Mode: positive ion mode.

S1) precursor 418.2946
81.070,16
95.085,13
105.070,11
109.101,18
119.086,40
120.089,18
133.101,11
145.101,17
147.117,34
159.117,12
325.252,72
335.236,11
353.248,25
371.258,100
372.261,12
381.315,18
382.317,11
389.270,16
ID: Ion formula C25H40NO4+; adduct and structure open. tR 330 s.
Candidates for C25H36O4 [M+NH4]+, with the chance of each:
0.14 3Beta-Angeloyloxykaur-16-en-19-oic acid, C=C1CC23CCC4C(C)(CCC(OC(=O)C(C)=CC)C4(C)C(=O)O)C2CCC1C3
0.86 not listed

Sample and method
Source: Homo sapiens
Mass spectrometer: Q Exactive
Treatment: stored dry (no buffer)
Method: C18 RP UHPLC positive, Q Exactive
Material: stool
Dataset: Neurogerm Core buffer-stored samples.
Keywords: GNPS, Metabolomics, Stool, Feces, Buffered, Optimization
